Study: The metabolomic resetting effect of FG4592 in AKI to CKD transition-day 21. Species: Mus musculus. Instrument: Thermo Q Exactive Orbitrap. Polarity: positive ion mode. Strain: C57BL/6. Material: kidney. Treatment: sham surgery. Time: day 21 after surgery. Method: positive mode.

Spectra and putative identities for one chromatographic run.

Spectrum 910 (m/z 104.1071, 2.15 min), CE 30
56.0502 = 9 C3H6N+ (loss of C2H8O); 58.0658 = 37 C3H8N+ dimethyliminium; 60.0815 = 13 C3H10N+ protonated trimethylamine;
61.0113 = 18; 69.0341 = 3; 86.0604 = 4;
87.0444 = 12; 95.0493 = 1; 104.1072 = 100 precursor
[M]+ of C5H14NO: Choline, C[N+](C)(C)CCO.
Ranked candidates for C5H14NO [M]+: Choline, C[N+](C)(C)CCO: 0.91; none of these: 0.09

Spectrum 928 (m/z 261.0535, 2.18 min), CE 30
84.0812 = 6 C5H10N+; 86.0969 = 5; 88.0397 = 40 C3H6NO2+;
132.0116 = 5 C4H6NO2S+; 147.0760 = 5 C5H11N2O3+; 151.0320 = 5 C7H7N2S+;
157.0609 = 4 C6H9N2O3+; 174.0218 = 24 C6H8NO3S+ (loss of C3H5NO2); 197.0379 = 21 C8H9N2O2S+ (loss of CH2O2 + H2O);
199.0531 = 4 C8H11N2O2S+ (loss of CH2O3); 215.0484 = 9 C8H11N2O3S+ (loss of CH2O2); 243.0431 = 100 C9H11N2O4S+ (loss of H2O);
244.0463 = 6; 261.0535 = 47 precursor
The ion is C9H13N2O5S+.

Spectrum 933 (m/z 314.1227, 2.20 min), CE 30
74.0063 = 9; 107.0494 = 13 C7H7O+; 114.0552 = 22 C5H8NO2+;
123.0437 = 9 C7H7O2+; 131.0578 = 13; 136.0756 = 23 C8H10NO+;
154.0498 = 21 C7H8NO3+; 165.0547 = 35 C9H9O3+; 250.1071 = 100 C13H16NO4+ (loss of CH2O2 + H2O);
251.1102 = 11; 268.1176 = 11 C13H18NO5+ (loss of CH2O2); 278.1021 = 85 C14H16NO5+ (loss of 2 H2O);
279.1055 = 11; 296.1127 = 50 C14H18NO6+ (loss of H2O)
C14H20NO7+; most likely C14H19NO7 as [M+H]+. No structure assigned.
Ranked candidates for C14H19NO7 [M+H]+: O=C(O)C(Cc1ccc(O)cc1)NCC1(O)OCC(O)C1O (in silico): 0.13; O=C(O)C(Cc1ccc(O)cc1)NCC(=O)C(O)C(O)CO (in silico): 0.06; none of these: 0.81

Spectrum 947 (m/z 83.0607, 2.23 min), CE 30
53.0029 = 6; 55.0186 = 5; 55.0550 = 26;
56.0502 = 100 C3H6N+ (loss of HCN); 71.0295 = 10; 80.0348 = 6;
83.0608 = 23 precursor
C4H7N2+; most likely C4H6N2 as [M+H]+. No structure assigned.
Ranked candidates for C4H6N2 [M+H]+: Fomepizole, Cc1cn[nH]c1: 0.48; 4-methylimidazole, Cc1cnc[nH]1: 0.06; none of these: 0.46

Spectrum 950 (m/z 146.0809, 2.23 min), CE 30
71.0497 = 28 C4H7O+ (loss of C2H5NO2); 81.0339 = 16 C5H5O+ (loss of CH7NO2); 84.0448 = 15 C4H6NO+ (loss of C2H6O2);
84.0812 = 46 C5H10N+ (loss of CH2O3); 99.0443 = 100 C5H7O2+ (loss of CH5NO); 100.0218 = 46;
100.0475 = 15; 100.0760 = 22 C5H10NO+ (loss of CH2O2); 118.0652 = 33;
127.0390 = 26; 128.0706 = 17 C6H10NO2+ (loss of H2O); 128.9506 = 31;
130.0861 = 25; 146.0813 = 23 precursor
The ion is C6H12NO3+.

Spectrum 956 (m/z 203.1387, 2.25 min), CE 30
60.0452 = 15 C2H6NO+; 60.0815 = 40 C3H10N+; 62.0607 = 15 C2H8NO+;
85.0289 = 27 C4H5O2+; 98.0604 = 24 C5H8NO+; 100.0395 = 4 C4H6NO2+;
102.0916 = 42 C5H12NO+; 116.0706 = 5 C5H10NO2+ (loss of C4H9NO); 126.0555 = 5 C6H8NO2+ (loss of C3H11NO);
138.0552 = 4; 144.0654 = 20 C6H10NO3+ (loss of C3H9N); 145.0499 = 5;
148.9769 = 7; 203.1388 = 100 precursor
The ion is C9H19N2O3+.

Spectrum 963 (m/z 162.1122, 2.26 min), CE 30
60.0815 = 12 C3H10N+; 84.0448 = 27 C4H6NO+ (loss of C3H10O2); 84.9602 = 22;
102.0552 = 11 C4H8NO2+ (loss of C3H8O); 102.0918 = 10 C5H12NO+ (loss of C2H4O2); 103.0392 = 18 C4H7O3+ (loss of C3H9N);
116.0708 = 48 C5H10NO2+ (loss of C2H6O); 117.9799 = 14; 118.0654 = 19;
130.0498 = 12; 134.0810 = 13 C5H12NO3+ (loss of C2H4); 139.9819 = 10;
144.0653 = 15; 162.1125 = 100 precursor
The ion is C7H16NO3+.

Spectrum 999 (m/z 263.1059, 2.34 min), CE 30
60.0815 = 63 C3H10N+; 72.0815 = 5 C4H10N+; 85.0288 = 6 C4H5O2+;
95.0861 = 6 C7H11+; 118.0865 = 6 C5H12NO2+; 132.0114 = 14 C4H6NO2S+;
133.1013 = 5 C10H13+; 158.0267 = 89 C6H8NO2S+; 176.0373 = 7 C6H10NO3S+ (loss of C4H9NO);
204.0325 = 100 C7H10NO4S+ (loss of C3H9N); 216.1225 = 8 C10H18NO4+ (loss of HNS); 244.1167 = 12;
245.1217 = 6; 263.1050 = 5 precursor
Ion C10H19N2O4S+; neutral C10H18N2O4S, RDBE 3; structure open.

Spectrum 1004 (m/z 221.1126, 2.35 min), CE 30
58.0659 = 4; 72.0450 = 4; 90.0554 = 6 C3H8NO2+;
104.1072 = 100 C5H14NO+; 116.0709 = 5 C5H10NO2+; 119.0494 = 5;
132.0652 = 6 C5H10NO3+ (loss of C3H7NO2); 144.0652 = 6 C6H10NO3+ (loss of C2H7NO2); 162.0759 = 23 C6H12NO4+ (loss of C2H5NO);
166.9429 = 4; 178.1225 = 7; 203.1025 = 86 C8H15N2O4+ (loss of H2O);
204.0858 = 4; 204.1046 = 5
C8H17N2O5+; most likely C8H16N2O5 as [M+H]+. No structure assigned.
Ranked candidates for C8H16N2O5 [M+H]+: 5-amino-2-(2,3-dihydroxypropylamino)-5-oxopentanoic acid, NC(=O)CCC(NCC(O)CO)C(=O)O: 0.08; CC(NC(CCC(N)=O)C(=O)O)C(O)O: 0.06; none of these: 0.86

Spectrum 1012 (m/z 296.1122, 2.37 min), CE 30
107.0493 = 22 C7H7O+; 114.0552 = 30 C5H8NO2+; 123.0444 = 20 C7H7O2+;
131.0580 = 19; 136.0755 = 33 C8H10NO+; 148.0754 = 14 C9H10NO+;
154.0495 = 18 C7H8NO3+; 165.0545 = 42 C9H9O3+; 231.1412 = 20;
250.1072 = 100 C13H16NO4+ (loss of CH2O2); 259.1370 = 15; 277.1480 = 27;
278.1026 = 56 C14H16NO5+ (loss of H2O); 296.1123 = 14 precursor
The ion is C14H18NO6+.

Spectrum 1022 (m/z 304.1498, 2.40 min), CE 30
60.0816 = 8 C3H10N+; 84.0812 = 74 C5H10N+; 85.0288 = 7 C4H5O2+;
111.1169 = 13 C8H15+; 113.0601 = 7 C6H9O2+; 128.0706 = 100 C6H10NO2+;
130.0864 = 32 C6H12NO2+; 147.1127 = 56 C6H15N2O2+; 189.1243 = 6 C8H17N2O3+;
199.1079 = 20 C9H15N2O3+; 216.1336 = 15; 226.8925 = 5;
240.1345 = 20 C11H18N3O3+ (loss of CH2O2 + H2O); 262.1394 = 15 C10H20N3O5+ (loss of C2H2O)
C12H22N3O6+; most likely C12H21N3O6 as [M+H]+. No structure assigned.

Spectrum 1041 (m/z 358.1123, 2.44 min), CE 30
85.0289 = 11 C4H5O2+; 123.0442 = 10 C7H7O2+; 131.0341 = 9 C5H7O4+;
136.0757 = 67 C8H10NO+; 141.0182 = 10 C6H5O4+; 147.0439 = 7 C9H7O2+;
158.0447 = 19 C6H8NO4+; 160.0759 = 9 C10H10NO+; 165.0544 = 100 C9H9O3+;
182.0813 = 52 C9H12NO3+; 294.0970 = 59 C14H16NO6+ (loss of CH2O2 + H2O); 312.1075 = 9 C14H18NO7+ (loss of CH2O2);
322.0916 = 58 C15H16NO7+ (loss of 2 H2O); 340.1024 = 24 C15H18NO8+ (loss of H2O)
The ion is C15H20NO9+. Class: Carboxylic acids and derivatives.

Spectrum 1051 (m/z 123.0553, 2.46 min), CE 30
80.0499 = 7 C5H6N+ (loss of HNCO); 95.0494 = 1; 96.0447 = 3 C5H6NO+ (loss of HCN);
106.0289 = 1 C6H4NO+ (loss of NH3); 123.0553 = 100 precursor
[M+H]+ of C6H6N2O: Nicotinamide, NC(=O)c1cccnc1.
Ranked candidates for C6H6N2O [M+H]+: Nicotinamide, NC(=O)c1cccnc1: 0.91; none of these: 0.09

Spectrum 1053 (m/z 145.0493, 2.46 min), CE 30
70.0657 = 4; 71.0497 = 26 C4H7O+ (loss of C2H2O3); 81.0340 = 10 C5H5O+ (loss of CH2O2 + H2O);
84.9601 = 6; 85.0289 = 6 C4H5O2+ (loss of C2H4O2); 98.0604 = 31;
98.0967 = 5; 99.0444 = 100 C5H7O2+ (loss of CH2O2); 100.0218 = 7;
100.0759 = 6; 118.0652 = 7; 121.9662 = 4;
127.0390 = 27 C6H7O3+ (loss of H2O); 145.0495 = 22 precursor
The ion is C6H9O4+.

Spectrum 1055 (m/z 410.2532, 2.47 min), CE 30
57.0706 = 18 C4H9+; 86.0968 = 100 C5H12N+; 132.1019 = 86 C6H14NO2+;
133.1051 = 2; 149.0233 = 56 C8H5O3+
Tentative composition C22H36NO6+.

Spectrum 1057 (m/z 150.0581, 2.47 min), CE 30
56.0502 = 59 C3H6N+ (loss of C2H6O2S); 61.0113 = 19 C2H5S+ (loss of C3H7NO2); 74.0242 = 3 C2H4NO2+ (loss of C3H8S);
74.0606 = 5 C3H8NO+ (loss of C2H4OS); 87.0266 = 7 C4H7S+ (loss of CH5NO2); 102.0552 = 23 C4H8NO2+ (loss of CH4S);
104.0531 = 100 C4H10NS+ (loss of CH2O2); 105.0567 = 3; 121.0285 = 6;
133.0317 = 60 C5H9O2S+ (loss of NH3); 134.0350 = 3; 150.0580 = 14 precursor
Putatively Methionine (C5H11NO2S, [M+H]+): CSCCC(N)C(=O)O

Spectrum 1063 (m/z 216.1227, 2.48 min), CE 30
69.0704 = 1 C5H9+; 70.0657 = 1 C4H8N+; 72.0812 = 2 C4H10N+;
74.0971 = 3 C4H12N+; 98.0966 = 9 C6H12N+; 99.1046 = 11;
109.1011 = 1 C8H13+; 111.1168 = 2 C8H15+; 127.1117 = 4 C8H15O+ (loss of C2H3NO3);
170.0954 = 1; 188.0914 = 2 C8H14NO4+ (loss of C2H4); 188.9245 = 2;
198.1122 = 3 C10H16NO3+ (loss of H2O); 216.1228 = 100 precursor
The ion is C10H18NO4+.

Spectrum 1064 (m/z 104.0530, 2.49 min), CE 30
56.0502 = 47 C3H6N+ (loss of CH4S); 58.0659 = 80 C3H8N+ (loss of CH2S); 60.0815 = 20 C3H10N+ (loss of CS);
61.0114 = 100 C2H5S+ (loss of C2H5N); 69.0341 = 6; 86.0321 = 2;
86.0605 = 9; 87.0445 = 26
The ion is C4H10NS+. May be an in-source fragment.

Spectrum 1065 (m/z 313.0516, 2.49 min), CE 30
74.0065 = 10 C2H4NS+; 120.0115 = 17 C3H6NO2S+; 122.0270 = 6 C3H8NO2S+;
136.0755 = 6 C8H10NO+; 148.0062 = 13 C4H6NO3S+; 151.9834 = 7 C3H6NO2S2+;
165.0545 = 8 C9H9O3+; 177.9989 = 7 C5H8NO2S2+; 192.0324 = 100 C6H10NO4S+;
194.0482 = 21 C6H12NO4S+; 241.0311 = 6 C6H13N2O4S2+ (loss of C3H4O2); 250.1070 = 27;
278.1021 = 25; 296.1129 = 14
C9H17N2O6S2+; most likely C9H16N2O6S2 as [M+H]+. No structure assigned.
Ranked candidates for C9H16N2O6S2 [M+H]+: CC(O)C(=O)NC(CSSCC(N)C(=O)O)C(=O)O (in silico): 0.17; none of these: 0.83

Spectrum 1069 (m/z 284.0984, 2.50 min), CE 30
86.0967 = 2; 152.0565 = 100 C5H6N5O+; 153.0612 = 3
C10H14N5O5+; most likely C10H13N5O5 as [M+H]+. No structure assigned.
Ranked candidates for C10H13N5O5 [M+H]+: Guanosine, Nc1nc2c(ncn2C2OC(CO)C(O)C2O)c(=O)[nH]1: 0.13; Nc1c2ncn(C3OC(CO)C(O)C3O)c2nc[n+]1[O-]: 0.05; none of these: 0.82

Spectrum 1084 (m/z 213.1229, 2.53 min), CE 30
57.0706 = 2; 70.0657 = 100 C4H8N+; 71.0690 = 3;
84.0812 = 3; 88.0760 = 3; 95.0495 = 3;
116.0707 = 28 C5H10NO2+ (loss of C5H7NO); 141.0004 = 11; 154.0624 = 8;
158.0267 = 6; 172.9519 = 3; 185.0710 = 4;
195.1129 = 6 C10H15N2O2+ (loss of H2O); 213.1231 = 57 precursor
C10H17N2O3+; most likely C10H16N2O3 as [M+H]+. No structure assigned.
Ranked candidates for C10H16N2O3 [M+H]+: Pro-Pro, O=C(O)C1CCCN1C(=O)C1CCCN1: 0.24; 1-(2-aminopent-4-enoyl)pyrrolidine-2-carboxylic acid, C=CCC(N)C(=O)N1CCCC1C(=O)O: 0.06; none of these: 0.70

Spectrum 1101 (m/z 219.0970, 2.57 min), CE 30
74.0607 = 3; 84.0449 = 45 C4H6NO+; 90.0554 = 17 C3H8NO2+;
129.0657 = 2; 130.0499 = 100 C5H8NO3+ (loss of C3H7NO2); 131.0535 = 4;
147.0768 = 5 C5H11N2O3+ (loss of C3H4O2); 173.0922 = 3; 184.0605 = 33 C8H10NO4+ (loss of H2O + NH3);
185.0639 = 4; 190.9640 = 2; 202.0702 = 3
C8H15N2O5+; most likely C8H14N2O5 as [M+H]+. No structure assigned. Class: Carboxylic acids and derivatives.
Ranked candidates for C8H14N2O5 [M+H]+: N-lactoylglutamine, CC(O)C(=O)NC(CCC(N)=O)C(=O)O: 0.49; none of these: 0.51

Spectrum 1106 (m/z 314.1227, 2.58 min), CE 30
57.0709 = 10 C4H9+; 74.0068 = 9; 107.0499 = 10 C7H7O+;
114.0549 = 20 C5H8NO2+; 131.0581 = 12; 136.0755 = 18 C8H10NO+;
154.0497 = 22 C7H8NO3+; 165.0547 = 31 C9H9O3+; 250.1070 = 100 C13H16NO4+ (loss of CH2O2 + H2O);
251.1120 = 10; 268.1186 = 9 C13H18NO5+ (loss of CH2O2); 278.1021 = 83 C14H16NO5+ (loss of 2 H2O);
279.1053 = 10; 296.1122 = 41 C14H18NO6+ (loss of H2O)
C14H20NO7+; most likely C14H19NO7 as [M+H]+. No structure assigned. Class: Carboxylic acids and derivatives.
Ranked candidates for C14H19NO7 [M+H]+: O=C(O)C(Cc1ccc(O)cc1)NCC1(O)OCC(O)C1O (in silico): 0.08; O=C(O)C(Cc1ccc(O)cc1)NCC(=O)C(O)C(O)CO (in silico): 0.04; none of these: 0.88

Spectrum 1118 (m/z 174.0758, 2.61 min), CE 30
86.0969 = 100 C5H12N+ (loss of C2O4); 87.1001 = 9; 114.0553 = 4;
116.0709 = 4; 128.0706 = 7 C6H10NO2+ (loss of CH2O2); 128.1069 = 8;
130.0497 = 7 C5H8NO3+ (loss of C2H4O); 132.1019 = 26; 133.1060 = 4;
144.9657 = 6; 146.0601 = 5; 146.0810 = 4;
151.9377 = 5; 174.0758 = 11 precursor
The ion is C7H12NO4+.

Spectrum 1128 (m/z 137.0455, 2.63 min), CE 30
81.0704 = 1; 94.0403 = 1 C4H4N3+ (loss of HNCO); 110.0352 = 1 C4H4N3O+ (loss of HCN);
119.0352 = 1 C5H3N4+ (loss of H2O); 137.0457 = 100 precursor
C5H5N4O+; most likely C5H4N4O as [M+H]+. No structure assigned.
Ranked candidates for C5H4N4O [M+H]+: Hypoxanthine, Oc1ncnc2nc[nH]c12: 0.43; Allopurinol, Oc1ncnc2n[nH]cc12: 0.07; none of these: 0.50

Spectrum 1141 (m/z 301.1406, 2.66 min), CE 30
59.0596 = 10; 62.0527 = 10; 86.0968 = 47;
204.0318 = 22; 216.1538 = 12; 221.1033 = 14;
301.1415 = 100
Unassigned.

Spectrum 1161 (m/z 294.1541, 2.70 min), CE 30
72.0814 = 24 C4H10N+; 86.0969 = 33 C5H12N+; 132.1019 = 36 C6H14NO2+;
144.1019 = 23 C7H14NO2+; 159.0276 = 73; 212.0911 = 30 C10H14NO4+ (loss of C2H10O3);
212.1279 = 18 C11H18NO3+ (loss of CH6O4); 230.1027 = 79 C10H16NO5+ (loss of C2H8O2); 230.1382 = 97 C11H20NO4+ (loss of CH2O2 + H2O);
248.1127 = 40 C10H18NO6+ (loss of C2H6O); 258.0970 = 94; 258.1332 = 77 C12H20NO5+ (loss of 2 H2O);
276.1078 = 58; 276.1439 = 100 C12H22NO6+ (loss of H2O)
C12H24NO7+; most likely C12H23NO7 as [M+H]+. No structure assigned.

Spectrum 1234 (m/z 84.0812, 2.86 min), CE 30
53.0030 = 5; 55.0550 = 6 C4H7+ (loss of CH3N); 56.0502 = 100 C3H6N+ (loss of C2H4);
57.0342 = 4; 57.0535 = 2; 67.0549 = 4 C5H7+ (loss of NH3);
84.0812 = 79 precursor
The ion is C5H10N+.
Ranked candidates for C5H9N [M+H]+: Pentanenitrile, CCCCC#N: 0.16; 2-methyl-3-methylideneazetidine, C=C1CNC1C: 0.04; none of these: 0.80

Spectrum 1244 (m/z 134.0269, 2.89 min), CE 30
69.0341 = 5 C4H5O+ (loss of H3NOS); 70.0657 = 6 C4H8N+ (loss of O2S); 74.0242 = 18 C2H4NO2+ (loss of C2H4S);
86.0969 = 21; 87.0267 = 6; 87.1001 = 55;
88.0219 = 100 C3H6NS+ (loss of CH2O2); 88.0396 = 14 C3H6NO2+ (loss of CH2S); 106.0652 = 6;
107.0492 = 9; 107.0857 = 19; 115.9640 = 5;
116.0707 = 5; 134.0270 = 22 precursor
C4H8NO2S+; most likely C4H7NO2S as [M+H]+. No structure assigned.
Ranked candidates for C4H7NO2S [M+H]+: Thiazolidine-4-carboxylic acid, O=C(O)C1CSCN1: 0.49; 2-amino-4-sulfanylidenebutanoic acid, NC(CC=S)C(=O)O: 0.05; 3,4-dihydro-2H-1,3-thiazole-1-carboxylic acid, O=C(O)S1=CCNC1: 0.03; none of these: 0.43

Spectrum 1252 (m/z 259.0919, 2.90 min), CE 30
84.0448 = 21 C4H6NO+; 127.0500 = 2; 130.0499 = 100 C5H8NO3+;
131.0533 = 3; 185.1535 = 8; 190.9877 = 3
The ion is C10H15N2O6+.

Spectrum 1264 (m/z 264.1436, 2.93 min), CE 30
86.0969 = 20 C5H12N+; 122.0710 = 12; 131.0577 = 7;
156.9818 = 15; 164.1068 = 4; 182.1176 = 20 C10H16NO2+ (loss of CH6O4);
200.1280 = 100 C10H18NO3+ (loss of CH2O2 + H2O); 200.9716 = 9; 218.1382 = 31 C10H20NO4+ (loss of CH2O2);
218.9826 = 16; 225.0424 = 6; 228.1229 = 65 C11H18NO4+ (loss of 2 H2O);
229.1257 = 4; 246.1333 = 60 C11H20NO5+ (loss of H2O)
C11H22NO6+; most likely C11H21NO6 as [M+H]+. No structure assigned.
Ranked candidates for C11H21NO6 [M+H]+: CC(C)CC(NCC(=O)C(O)C(O)CO)C(=O)O: 0.19; CC(C)CC(NCC1(O)OCC(O)C1O)C(=O)O (in silico): 0.06; none of these: 0.75

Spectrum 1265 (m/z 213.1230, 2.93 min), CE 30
70.0657 = 100 C4H8N+; 72.0815 = 3; 84.0451 = 7 C4H6NO+;
88.0761 = 4; 95.0497 = 7 C6H7O+; 116.0708 = 33 C5H10NO2+ (loss of C5H7NO);
141.0006 = 29; 153.0662 = 4; 154.0625 = 19 C8H10O3+•;
158.0268 = 15; 172.9773 = 3; 185.0711 = 10;
195.0770 = 13; 213.1233 = 53 precursor
C10H17N2O3+; most likely C10H16N2O3 as [M+H]+. No structure assigned.
Ranked candidates for C10H16N2O3 [M+H]+: Pro-Pro, O=C(O)C1CCCN1C(=O)C1CCCN1: 0.24; 1-(2-aminopent-4-enoyl)pyrrolidine-2-carboxylic acid, C=CCC(N)C(=O)N1CCCC1C(=O)O: 0.06; none of these: 0.70

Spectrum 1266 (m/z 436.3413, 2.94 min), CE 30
71.0862 = 13 C5H11+; 149.0232 = 100 C8H5O3+; 167.0339 = 9 C8H7O4+;
207.7896 = 7; 237.8485 = 9; 245.1733 = 6;
290.2252 = 7; 397.1881 = 7; 414.8005 = 7
C26H46NO4+; most likely C26H42O4 as [M+NH4]+. No structure assigned. Class: Benzene and substituted derivatives.
Ranked candidates for C26H42O4 [M+NH4]+: Dinonyl phthalate, CCCCCCCCCOC(=O)c1ccccc1C(=O)OCCCCCCCCC: 0.11; Octyl decyl phthalate, CCCCCCCCCCOC(=O)c1ccccc1C(=O)OCCCCCCCC: 0.05; 1-O-heptyl 2-O-undecyl benzene-1,2-dicarboxylate, CCCCCCCCCCCOC(=O)c1ccccc1C(=O)OCCCCCCC: 0.04; bis(2-ethylheptyl) benzene-1,2-dicarboxylate, CCCCCC(CC)COC(=O)c1ccccc1C(=O)OCC(CC)CCCCC: 0.03; none of these: 0.77
